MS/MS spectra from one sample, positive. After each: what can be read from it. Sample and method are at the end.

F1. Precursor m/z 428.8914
strong (>30%): 98.9843 208.9530 [C3H8Cl2O4P+]
medium (5-30%): 318.9220 341.0171 359.0284
weak (<5%): 149.0446
Interpretation: C9H15Cl6O4P, seen as [M+H]+. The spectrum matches Tris(1,3-dichloro-2-propyl) phosphate, O=P(OC(CCl)CCl)(OC(CCl)CCl)OC(CCl)CCl (MSI level 2). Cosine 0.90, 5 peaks. Observed at 2.6 min.

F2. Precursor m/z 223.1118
strong (>30%): 105.0336 [C7H5O+]
medium (5-30%): 223.1116 [precursor]
Interpretation: Ion C16H15O+, likely [M+H]+ of C16H14O; structure open. Observed at 5.8 min.
Candidates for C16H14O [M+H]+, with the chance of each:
- Dypnone, CC(=CC(=O)c1ccccc1)c1ccccc1: 0.11
- 1,4-diphenylbut-3-en-1-one, O=C(CC=Cc1ccccc1)c1ccccc1: 0.03
- something else: 0.86

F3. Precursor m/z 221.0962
strong (>30%): 221.0961 [precursor]
medium (5-30%): 105.0336 [C7H5O+] 143.0491 [C10H7O+ (loss of C6H6)] 193.1010 [C15H13+ (loss of CO)]
weak (<5%): 91.0543 [C7H7+] 105.0698 [C8H9+] 115.0542 [C9H7+] 117.0700 [C9H9+] 143.0854 203.0853 [C16H11+ (loss of H2O)]
Interpretation: Ion formula C16H13O+; adduct and structure open. Observed at 5.9 min.

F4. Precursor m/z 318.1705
strong (>30%): 105.0335 [C7H5O+] 163.0752 [C10H11O2+] 255.1375 [C17H19O2+ (loss of CH5NO2)] 301.1433 [C18H21O4+ (loss of NH3)]
medium (5-30%): 91.0542 [C7H7+] 98.9839 133.0648 [C9H9O+] 139.0752 [C8H11O2+] 161.0599 [C10H9O2+] 237.1268 [C17H17O+ (loss of CH7NO3)]
Interpretation: Ion C18H24NO4+, likely [M+NH4]+ of C18H20O4; structure open. Observed at 6.1 min.

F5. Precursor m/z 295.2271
strong (>30%): 277.2161 [C18H29O2+ (loss of H2O)] 295.2267 [precursor]
medium (5-30%): 91.0545 [C7H7+] 95.0856 [C7H11+] 107.0856 [C8H11+] 121.1014 [C9H13+] 123.0806 [C8H11O+] 135.1169 [C10H15+] 207.1742 [C14H23O+ (loss of C4H8O2)] 249.2213 [C17H29O+ (loss of CH2O2)]
Interpretation: Ion C18H31O3+, likely [M+H]+ of C18H30O3; structure open. Observed at 7.3 min.
Candidates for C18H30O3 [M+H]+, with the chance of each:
- 13-(3-oxocyclopenten-1-yl)tridecanoic acid, O=C(O)CCCCCCCCCCCCC1=CC(=O)CC1: 0.08
- CCCCCC1=C(CCCCCCCC(=O)O)CCC1=O (in silico): 0.04
- 8-((1R,5S)-2-oxo-5-pentylcyclopent-3-en-1-yl)octanoic acid, CCCCCC1C=CC(=O)C1CCCCCCCC(=O)O: 0.04
- something else: 0.84

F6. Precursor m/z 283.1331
strong (>30%): 105.0336 [C7H5O+] 283.1325 [precursor]
medium (5-30%): 91.0544 [C7H7+] 145.1012 [C11H13+] 151.0752 [C9H11O2+] 161.0595 [C10H9O2+] 179.0704 [C10H11O3+] 223.1122 [C16H15O+ (loss of C2H4O2)] 237.1272 [C17H17O+ (loss of CH2O2)] 265.1221 [C18H17O2+ (loss of H2O)]
Interpretation: Ion formula C18H19O3+; adduct and structure open. Observed at 7.6 min.

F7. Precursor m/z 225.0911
strong (>30%): 105.0336 [C7H5O+] 225.0907 [precursor]
medium (5-30%): 147.0440 [C9H7O2+ (loss of C6H6)] 166.9570 197.0959 [C14H13O+ (loss of CO)]
weak (<5%): 165.0694 [C13H9+ (loss of C2H4O2)] 183.0915
Interpretation: Ion C15H13O2+, likely [M+H]+ of C15H12O2; structure open. Observed at 7.7 min.
Candidates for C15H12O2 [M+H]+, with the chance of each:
- Dibenzoylmethane, O=C(CC(=O)c1ccccc1)c1ccccc1: 0.19
- phenyl-(3-phenyloxiran-2-yl)methanone, O=C(c1ccccc1)C1OC1c1ccccc1: 0.04
- something else: 0.77

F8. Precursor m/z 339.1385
strong (>30%): 105.0337 [C7H5O+]
medium (5-30%): 217.1010 [C17H13+] 339.1378 [precursor]
weak (<5%): 219.0804 [C16H11O+]
Interpretation: Ion formula C24H19O2+; adduct and structure open. Observed at 8.1 min.

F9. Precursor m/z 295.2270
strong (>30%): 277.2161 [C18H29O2+ (loss of H2O)] 295.2266 [precursor]
medium (5-30%): 95.0856 [C7H11+] 109.1012 [C8H13+] 141.1274 [C9H17O+] 149.1322 [C11H17+] 217.1012 231.2100 [C17H27+ (loss of CH2O2 + H2O)] 249.2212 [C17H29O+ (loss of CH2O2)] 259.2055 [C18H27O+ (loss of 2 H2O)]
Interpretation: Ion C18H31O3+, likely [M+H]+ of C18H30O3; structure open. Observed at 8.4 min.
Candidates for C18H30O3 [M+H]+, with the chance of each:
- 13-(3-oxocyclopenten-1-yl)tridecanoic acid, O=C(O)CCCCCCCCCCCCC1=CC(=O)CC1: 0.08
- CCCCCC1=C(CCCCCCCC(=O)O)CCC1=O (in silico): 0.04
- 8-((1R,5S)-2-oxo-5-pentylcyclopent-3-en-1-yl)octanoic acid, CCCCCC1C=CC(=O)C1CCCCCCCC(=O)O: 0.04
- something else: 0.84

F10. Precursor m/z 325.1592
strong (>30%): 105.0336 [C7H5O+]
medium (5-30%): 205.1010 [C16H13+]
weak (<5%): 105.0698 221.0958 [C16H13O+]
Interpretation: Ion formula C24H21O+; adduct and structure open. Observed at 8.4 min.

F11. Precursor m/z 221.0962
strong (>30%): 221.0960 [precursor]
medium (5-30%): 105.0336 [C7H5O+] 115.0543 [C9H7+] 143.0492 [C10H7O+ (loss of C6H6)] 193.1011 [C15H13+ (loss of CO)] 203.0853 [C16H11+ (loss of H2O)]
weak (<5%): 91.0544 [C7H7+] 118.9839 160.9268 178.0778
Interpretation: Ion formula C16H13O+; adduct and structure open. Observed at 8.5 min.

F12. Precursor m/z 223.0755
strong (>30%): 223.0754 [precursor]
medium (5-30%): 105.0337 [C7H5O+] 145.0648 205.1013
weak (<5%): 91.0544 [C7H7+] 106.0370 117.0701 144.0525 194.1044 195.1066
Interpretation: Ion formula C15H11O2+; adduct and structure open. Observed at 8.6 min.
Candidates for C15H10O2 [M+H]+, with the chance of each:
- 3-phenoxy-1-phenylprop-2-yn-1-one, O=C(C#COc1ccccc1)c1ccccc1: 0.13
- something else: 0.87

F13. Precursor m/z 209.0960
strong (>30%): 131.0493 [C9H7O+ (loss of C6H6)] 209.0961 [precursor]
medium (5-30%): 103.0544 [C8H7+] 105.0337 [C7H5O+] 191.0856 [C15H11+ (loss of H2O)]
weak (<5%): 181.1011 [C14H13+ (loss of CO)]
Interpretation: Ion C15H13O+, likely [M+H]+ of C15H12O; structure open. Observed at 9.7 min.
Candidates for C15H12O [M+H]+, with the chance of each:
- Chalcone, O=C(C=Cc1ccccc1)c1ccccc1: 0.49
- something else: 0.51

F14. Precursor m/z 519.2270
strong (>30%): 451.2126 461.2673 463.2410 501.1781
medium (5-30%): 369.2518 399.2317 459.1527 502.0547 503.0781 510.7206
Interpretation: No annotation. Observed at 9.9 min.

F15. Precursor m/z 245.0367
strong (>30%): 245.0364 [precursor]
medium (5-30%): 181.0648 [C13H9O+ (loss of CHClO)] 182.0727 [C13H10O+•]
weak (<5%): 153.0700 [C12H9+ (loss of C2HClO2)] 165.0699 [C13H9+ (loss of CHClO2)] 197.0596 [C13H9O2+ (loss of CHCl)] 199.0307 [C13H8Cl+ (loss of CH2O2)] 201.0463 217.0414 [C13H10ClO+ (loss of CO)] 227.0256 [C14H8ClO+ (loss of H2O)]
Interpretation: Ion formula probably C14H10ClO2+. Observed at 11.5 min.

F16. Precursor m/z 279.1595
strong (>30%): 149.0234 [C8H5O3+]
medium (5-30%): 95.0857 [C7H11+] 109.1014 [C8H13+] 123.1172 [C9H15+] 261.2208
Interpretation: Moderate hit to Dibutyl phthalate, CCCCOC(=O)c1ccccc1C(=O)OCCCC; C16H22O4 as [M+H]+. The formula is firmer than the structure. Observed at 12.3 min.

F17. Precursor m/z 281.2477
strong (>30%): 95.0857 [C7H11+] 97.1014 [C7H13+] 109.1014 [C8H13+] 245.2263 [C18H29+ (loss of 2 H2O)] 263.2366 [C18H31O+ (loss of H2O)] 281.2471 [precursor]
medium (5-30%): 111.1169 [C8H15+] 121.1014 [C9H13+] 123.1171 [C9H15+] 149.1324 [C11H17+]
Interpretation: Ion formula C18H33O2+; adduct and structure open. Likely class: Fatty Acyls. Observed at 12.4 min.

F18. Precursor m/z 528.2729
strong (>30%): 103.0391 [C4H7O3+] 157.0495 [C7H9O4+] 387.2531 [C24H35O4+]
medium (5-30%): 91.0544 [C7H7+] 117.0699 [C9H9+] 119.0857 [C9H11+] 131.0857 [C10H11+] 133.1012 [C10H13+] 145.1012 [C11H13+] 159.1168 [C12H15+]
Interpretation: Ion C26H43NO8P+, likely [M+H]+ of C26H42NO8P; structure open. Likely class: Glycerophospholipids. Observed at 12.9 min.

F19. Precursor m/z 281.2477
strong (>30%): 95.0858 [C7H11+] 97.1014 [C7H13+] 109.1014 [C8H13+] 245.2265 [C18H29+ (loss of 2 H2O)] 263.2370 [C18H31O+ (loss of H2O)] 281.2476 [precursor]
medium (5-30%): 111.1170 [C8H15+] 121.1015 [C9H13+] 123.1170 [C9H15+] 135.1171 [C10H15+]
Interpretation: Ion formula C18H33O2+; adduct and structure open. Observed at 13.7 min.

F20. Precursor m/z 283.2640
strong (>30%): 95.0856 [C7H11+] 97.1013 [C7H13+] 109.1014 [C8H13+] 121.1013 [C9H13+] 123.1169 [C9H15+] 135.1170 [C10H15+] 149.1321 [C11H17+] 163.1481 283.2635 [precursor]
medium (5-30%): 137.1323 [C10H17+]
Interpretation: Ion formula C18H35O2+; adduct and structure open. Observed at 14.1 min.

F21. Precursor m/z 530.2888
strong (>30%): 103.0392 [C4H7O3+] 389.2685 [C24H37O4+]
medium (5-30%): 91.0544 [C7H7+] 95.0857 [C7H11+] 119.0856 [C9H11+] 133.1013 [C10H13+] 157.0496 [C7H9O4+] 203.1794 [C15H23+] 269.2263 [C20H29+] 330.2792 [C22H36NO+]
Interpretation: Ion C26H45NO8P+, likely [M+H]+ of C26H44NO8P; structure open. Observed at 15.1 min.
Candidates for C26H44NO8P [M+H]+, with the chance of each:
- CCCCCC=CCC=CCC=CCC=CCCCC(=O)OCC(COP(=O)(O)OCCN)OC=O (in silico): 0.07
- CCCCCC=CCC=CCC=CCC=CCCCC(=O)OC(COC=O)COP(=O)(O)OCCN (in silico): 0.06
- something else: 0.87

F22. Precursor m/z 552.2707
strong (>30%): 120.9662 164.0083 [C2H8NNaO4P+] 411.2503 [C24H36NaO4+] 463.2217 [C23H37NaO6P+ (loss of C3H7NO2)] 509.2267 [C24H39NaO8P+ (loss of C2H5N)]
medium (5-30%): 103.0391 [C4H7O3+] 389.2687 [C24H37O4+] 552.2698 [precursor]
weak (<5%): 145.9977 [C2H6NNaO3P+] 222.9975
Interpretation: Ion C26H44NNaO8P+, likely [M+Na]+ of C26H44NO8P; structure open. Observed at 15.2 min.
Candidates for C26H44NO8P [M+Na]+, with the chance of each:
- CCCCCC=CCC=CCC=CCC=CCCCC(=O)OC(COC=O)COP(=O)(O)OCCN (in silico): 0.14
- CCCCCC=CCC=CCC=CCC=CCCCC(=O)OCC(COP(=O)(O)OCCN)OC=O (in silico): 0.06
- something else: 0.80

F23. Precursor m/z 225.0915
strong (>30%): 207.0804 [C15H11O+ (loss of H2O)] 225.0910 [precursor]
medium (5-30%): 105.0337 [C7H5O+] 179.0855 [C14H11+ (loss of CH2O2)] 197.0596 [C13H9O2+ (loss of C2H4)]
Interpretation: Ion C15H13O2+, likely [M+H]+ of C15H12O2; structure open. Observed at 15.3 min.

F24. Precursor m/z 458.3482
strong (>30%): 121.0649 [C8H9O+] 133.0860 165.0909 [C10H13O2+] 209.1170 [C12H17O3+] 291.2316 315.1802 [C16H27O6+]
medium (5-30%): 147.0806 [C10H11O+] 177.1121 227.1274 [C12H19O4+] 247.2056 [C17H27O+]
Interpretation: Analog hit: MG 18:3 | [M+NH4]+ | delta +88.0524 | +C4H8O2. Likely C25H44O6, observed as [M+NH4]+. Treat the relationship as a lead only. Observed at 15.5 min.

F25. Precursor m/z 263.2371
strong (>30%): 245.2263 [C18H29+ (loss of H2O)] 263.2368 [precursor]
medium (5-30%): 95.0856 [C7H11+] 109.1013 [C8H13+] 121.1013 [C9H13+] 123.1169 [C9H15+] 133.1012 [C10H13+] 135.1169 [C10H15+] 147.1168 [C11H15+] 149.1325 [C11H17+]
Interpretation: Ion formula C18H31O+; adduct and structure open. Observed at 15.6 min.

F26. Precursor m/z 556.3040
strong (>30%): 415.2842 [C26H39O4+]
medium (5-30%): 91.0544 [C7H7+] 93.0700 [C7H9+] 95.0857 [C7H11+] 105.0699 [C8H9+] 107.0856 [C8H11+] 117.0699 [C9H9+] 119.0856 [C9H11+] 131.0856 [C10H11+] 145.1012 [C11H13+]
Interpretation: Ion formula C28H47NO8P+; adduct and structure open. Observed at 16.1 min.

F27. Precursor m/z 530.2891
strong (>30%): 103.0391 [C4H7O3+] 389.2685 [C24H37O4+]
medium (5-30%): 91.0543 [C7H7+] 95.0856 [C7H11+] 119.0857 [C9H11+] 133.1011 [C10H13+] 157.0495 [C7H9O4+] 203.1793 [C15H23+] 269.2261 [C20H29+] 330.2801 [C22H36NO+]
Interpretation: Ion formula C26H45NO8P+; adduct and structure open. Observed at 16.1 min.

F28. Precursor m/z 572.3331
strong (>30%): 146.9817 [C2H5NaO4P+] 367.2842 [C22H39O4+]
medium (5-30%): 184.0731 389.2664 [C22H38NaO4+] 467.2531 [C23H41NaO6P+] 513.2580 [C24H43NaO8P+ (loss of C3H9N)] 572.3307 [precursor]
weak (<5%): 445.2713 504.3438
Interpretation: Ion C27H52NNaO8P+, likely [M+Na]+ of C27H52NO8P; structure open. Observed at 18.2 min.
Candidates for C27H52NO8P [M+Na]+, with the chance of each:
- CCCCCCCCC=CCCCCCCCC(=O)OCC(COP(=O)([O-])OCC[N+](C)(C)C)OC=O: 0.10
- something else: 0.90

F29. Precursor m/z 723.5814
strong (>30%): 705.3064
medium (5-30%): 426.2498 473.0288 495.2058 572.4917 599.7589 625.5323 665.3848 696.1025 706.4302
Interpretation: Not annotated. Observed at 18.7 min.

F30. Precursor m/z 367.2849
strong (>30%): 367.2844 [precursor]
medium (5-30%): 95.0857 [C7H11+] 97.1013 [C7H13+] 109.1013 [C8H13+] 111.1168 [C8H15+] 121.1012 [C9H13+] 135.1168 [C10H15+] 149.1324 [C11H17+] 265.2523 [C18H33O+]
weak (<5%): 247.2420 [C18H31+]
Interpretation: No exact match. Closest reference: MG 18:1 ([M+H-H2O]+ 339.2894), shifted by +27.9949 (+CO). Ion formula C22H39O4+. The scaffold is a hypothesis. Observed at 18.9 min.

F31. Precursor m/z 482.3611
strong (>30%): 104.1071 [C5H14NO+] 482.3594 [precursor]
medium (5-30%): 184.0731 [C5H15NO4P+]
weak (<5%): 124.9998 [C2H6O4P+]
Interpretation: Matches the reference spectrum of LPC O-16:0: C24H52NO6P, ion [M+H]+. Alternative with the same formula: PC O-16:0. Observed at 19.6 min.

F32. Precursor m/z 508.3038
strong (>30%): 367.2843 [C22H39O4+]
medium (5-30%): 321.0287
Interpretation: Ion formula C24H47NO8P+; adduct and structure open. Observed at 19.7 min.

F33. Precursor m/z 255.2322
strong (>30%): 255.2313 [precursor]
medium (5-30%): 95.0855 [C7H11+] 97.1016 [C7H13+] 109.1013 [C8H13+] 135.1167 [C10H15+] 149.1324 177.0082
weak (<5%): 123.1167 [C9H15+] 163.1469 219.2108 [C16H27+ (loss of 2 H2O)]
Interpretation: Ion formula C16H31O2+; adduct and structure open. Observed at 19.9 min.

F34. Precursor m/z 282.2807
strong (>30%): 282.2789 [precursor]
medium (5-30%): 252.2683 [C17H34N+ (loss of CH2O)] 264.2683 [C18H34N+ (loss of H2O)]
weak (<5%): 95.0857 [C7H11+] 109.1011 [C8H13+] 121.1011 [C9H13+] 135.1167 [C10H15+] 200.2007 [C12H26NO+ (loss of C6H10)] 247.2429 [C18H31+ (loss of H2O + NH3)] 265.2526 [C18H33O+ (loss of NH3)]
Interpretation: Ion formula C18H36NO+; adduct and structure open. Observed at 20.7 min.

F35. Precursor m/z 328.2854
strong (>30%): 100.0759 [C5H10NO+] 328.2849 [precursor]
medium (5-30%): 160.0969 [C7H14NO3+]
Interpretation: Ion C19H38NO3+, likely [M+H]+ of C19H37NO3; structure open. Observed at 21.9 min.
Candidates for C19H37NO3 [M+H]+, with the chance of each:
- dodecyl 3-morpholin-4-ylpropanoate, CCCCCCCCCCCCOC(=O)CCN1CCOCC1: 0.23
- something else: 0.77

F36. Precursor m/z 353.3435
strong (>30%): 95.0857 [C7H11+] 97.1014 [C7H13+] 109.1014 [C8H13+] 111.1170 [C8H15+] 123.1170 [C9H15+] 137.1326 [C10H17+] 151.1481 [C11H19+] 191.1793 [C14H23+]
medium (5-30%): 127.1118 [C8H15O+] 149.1325 [C11H17+]
Interpretation: Ion C23H45O2+, likely [M+H]+ of C23H44O2; structure open. Observed at 22.5 min.

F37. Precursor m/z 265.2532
strong (>30%): 265.2521 [precursor]
medium (5-30%): 95.0857 [C7H11+] 97.1014 [C7H13+] 109.1014 [C8H13+] 121.1013 [C9H13+] 135.1169 [C10H15+] 149.1325 [C11H17+] 222.9765 223.9781 247.2420 [C18H31+ (loss of H2O)]
Interpretation: Ion formula C18H33O+; adduct and structure open. Likely class: Fatty Acyls. Observed at 23.2 min.

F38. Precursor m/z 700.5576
strong (>30%): 133.0860 [C6H13O3+]
medium (5-30%): 97.1013 [C7H13+] 111.1170 [C8H15+] 117.0911 [C6H13O2+] 177.1121 [C8H17O4+] 184.0730 517.3853
weak (<5%): 131.0704 [C6H11O3+] 221.1387
Interpretation: Ion C36H78NO11+, likely [M+NH4]+ of C36H74O11; structure open. Likely class: Organooxygen compounds. Observed at 24.9 min.
Candidates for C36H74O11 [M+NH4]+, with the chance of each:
- CCCCCCCCCCCCCCCCOCCOCCOCCOCCOCCOCCOCCOCCOCCOCCO: 0.50
- something else: 0.50

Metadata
Organism or sample type: Homo sapiens
Instrument: LTQ Orbitrap Velos
Treatment: mock infection
Extract: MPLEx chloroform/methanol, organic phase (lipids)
Strain: Calu-3
Method: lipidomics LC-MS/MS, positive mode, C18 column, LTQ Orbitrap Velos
Material: cultured lung cells, lipid extract
Time: 0 h
Project: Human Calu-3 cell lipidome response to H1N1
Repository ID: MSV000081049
